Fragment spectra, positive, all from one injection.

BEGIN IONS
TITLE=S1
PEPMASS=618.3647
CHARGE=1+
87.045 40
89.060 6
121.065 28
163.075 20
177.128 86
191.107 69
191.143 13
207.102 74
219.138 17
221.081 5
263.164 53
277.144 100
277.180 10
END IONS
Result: C34H52NO9+; most likely C34H48O9 as [M+NH4]+. No structure assigned. Confidence 0.93. Elutes at 990 s.
Annotated peaks: 87.045 C4H7O2+; 121.065 C8H9O+; 163.075 C10H11O2+; 177.128 C12H17O+; 191.107 C12H15O2+; 191.143 C13H19O+; 207.102 C12H15O3+; 219.138 C14H19O2+; 221.081 C12H13O4+; 263.164 C16H23O3+; 277.144 C16H21O4+

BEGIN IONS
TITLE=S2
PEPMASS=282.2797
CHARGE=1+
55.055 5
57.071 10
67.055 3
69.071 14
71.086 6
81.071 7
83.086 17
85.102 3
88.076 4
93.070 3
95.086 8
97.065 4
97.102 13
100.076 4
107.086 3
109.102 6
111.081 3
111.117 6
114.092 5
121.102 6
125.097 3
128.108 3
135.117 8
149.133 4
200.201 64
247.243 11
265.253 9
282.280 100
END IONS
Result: C18H36NO+; most likely C18H35NO as [M+H]+. No structure assigned. Likely class: Fatty Acyls. Confidence 0.84. Elutes at 992 s.
Annotated peaks: 55.055 C4H7+; 57.071 C4H9+; 67.055 C5H7+; 69.071 C5H9+; 71.086 C5H11+; 81.071 C6H9+; 83.086 C6H11+; 85.102 C6H13+; 88.076 C4H10NO+; 93.070 C7H9+; 95.086 C7H11+; 97.065 C6H9O+; 97.102 C7H13+; 100.076 C5H10NO+; 107.086 C8H11+; 109.102 C8H13+; 111.081 C7H11O+; 111.117 C8H15+; 114.092 C6H12NO+; 121.102 C9H13+; 125.097 C8H13O+; 128.108 C7H14NO+; 135.117 C10H15+; 149.133 C11H17+; 200.201 C12H26NO+ (C6H10 lost); 247.243 C18H31+ (H2O + NH3 lost); 265.253 C18H33O+ (NH3 lost); 282.280 precursor

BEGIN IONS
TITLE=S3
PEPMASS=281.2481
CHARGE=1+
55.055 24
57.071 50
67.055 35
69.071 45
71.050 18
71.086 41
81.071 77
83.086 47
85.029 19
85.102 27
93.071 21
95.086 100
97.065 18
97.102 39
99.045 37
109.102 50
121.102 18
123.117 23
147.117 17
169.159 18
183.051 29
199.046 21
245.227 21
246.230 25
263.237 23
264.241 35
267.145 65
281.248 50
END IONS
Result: The ion is C18H33O2+. Confidence 1.00. Elutes at 992 s.
Annotated peaks: 55.055 C4H7+; 57.071 C4H9+; 67.055 C5H7+; 69.071 C5H9+; 71.050 C4H7O+; 71.086 C5H11+; 81.071 C6H9+; 83.086 C6H11+; 85.029 C4H5O2+; 85.102 C6H13+; 93.071 C7H9+; 95.086 C7H11+; 97.065 C6H9O+; 97.102 C7H13+; 99.045 C5H7O2+; 109.102 C8H13+; 121.102 C9H13+; 123.117 C9H15+; 147.117 C11H15+; 169.159 C11H21O+; 245.227 C18H29+ (2 H2O lost); 263.237 C18H31O+ (H2O lost); 281.248 precursor

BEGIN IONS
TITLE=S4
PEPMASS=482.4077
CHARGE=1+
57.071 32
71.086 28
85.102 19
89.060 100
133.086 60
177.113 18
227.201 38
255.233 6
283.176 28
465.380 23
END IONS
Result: C25H56NO7+; most likely C25H52O7 as [M+NH4]+. No structure assigned. Likely class: Organooxygen compounds. Confidence 0.94. Elutes at 998 s.
Annotated peaks: 57.071 C4H9+; 71.086 C5H11+; 85.102 C6H13+; 227.201 C14H27O2+; 255.233 C16H31O2+; 283.176 C12H27O7+; 465.380 C25H53O7+ (NH3 lost)
Chance of each structure for C25H52O7 [M+NH4]+: 0.30 CCCCCCCCCCCCCOCCOCCOCCOCCOCCOCCO; 0.09 CC(C)CCCCCCCCCCOCCOCCOCCOCCOCCOCCO; 0.61 not listed

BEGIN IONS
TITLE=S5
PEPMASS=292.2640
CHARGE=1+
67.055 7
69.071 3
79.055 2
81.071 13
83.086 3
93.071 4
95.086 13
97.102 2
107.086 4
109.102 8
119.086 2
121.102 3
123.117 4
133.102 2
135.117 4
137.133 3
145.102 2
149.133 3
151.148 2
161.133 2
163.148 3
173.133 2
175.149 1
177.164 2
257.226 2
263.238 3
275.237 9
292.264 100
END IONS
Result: The ion is C19H34NO+. Confidence 0.99. Elutes at 999 s.
Annotated peaks: 67.055 C5H7+; 69.071 C5H9+; 79.055 C6H7+; 81.071 C6H9+; 83.086 C6H11+; 93.071 C7H9+; 95.086 C7H11+; 97.102 C7H13+; 107.086 C8H11+; 109.102 C8H13+; 119.086 C9H11+; 121.102 C9H13+; 123.117 C9H15+; 133.102 C10H13+; 135.117 C10H15+; 137.133 C10H17+; 145.102 C11H13+; 149.133 C11H17+; 151.148 C11H19+; 161.133 C12H17+; 163.148 C12H19+; 175.149 C13H19+; 177.164 C13H21+; 263.238 C18H31O+ (CH3N lost); 275.237 C19H31O+ (NH3 lost); 292.264 precursor

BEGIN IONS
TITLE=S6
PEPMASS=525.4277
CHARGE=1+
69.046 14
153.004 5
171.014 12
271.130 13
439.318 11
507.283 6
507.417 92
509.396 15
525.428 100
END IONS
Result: Level 4: C30H56N2O5 | [M+H]+. Elutes at 999 s.
Annotated peaks: 69.046 C3H5N2+; 271.130 C12H19N2O5+; 439.318 C24H43N2O5+ (C6H14 lost); 507.417 C30H55N2O4+ (H2O lost); 509.396 C29H53N2O5+ (CH4 lost); 525.428 precursor

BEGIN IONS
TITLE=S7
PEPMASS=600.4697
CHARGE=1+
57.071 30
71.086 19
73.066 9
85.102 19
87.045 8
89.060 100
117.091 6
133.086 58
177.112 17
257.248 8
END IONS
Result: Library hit: Polidocanol; C30H62O10; [M+NH4]+; C(COCCOCCOCCOCCO)OCCOCCOCCOCCOCCCCCCCCCCCC. Branching and double-bond position are not determined by this spectrum. Elutes at 1000 s.
Annotated peaks: 57.071 C4H9+; 71.086 C5H11+; 73.066 C4H9O+; 85.102 C6H13+; 89.060 C4H9O2+; 117.091 C6H13O2+; 133.086 C6H13O3+; 177.112 C8H17O4+; 257.248 C16H33O2+

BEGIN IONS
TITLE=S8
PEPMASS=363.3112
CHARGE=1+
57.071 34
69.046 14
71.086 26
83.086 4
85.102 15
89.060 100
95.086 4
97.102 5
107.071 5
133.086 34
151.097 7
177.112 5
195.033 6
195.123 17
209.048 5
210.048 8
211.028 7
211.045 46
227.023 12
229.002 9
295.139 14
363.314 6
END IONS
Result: The ion is C20H43O5+. Confidence 1.00. Elutes at 1001 s.
Annotated peaks: 57.071 C4H9+; 71.086 C5H11+; 83.086 C6H11+; 85.102 C6H13+; 95.086 C7H11+; 97.102 C7H13+; 107.071 C4H11O3+; 151.097 C6H15O4+; 195.123 C8H19O5+; 363.314 precursor

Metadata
Instrument: Q Exactive
Run type: blank
Dataset: Tiny Earth JGI strains Batch 1
Keywords: Tiny Earth, JGI, Antibiotic Discovery
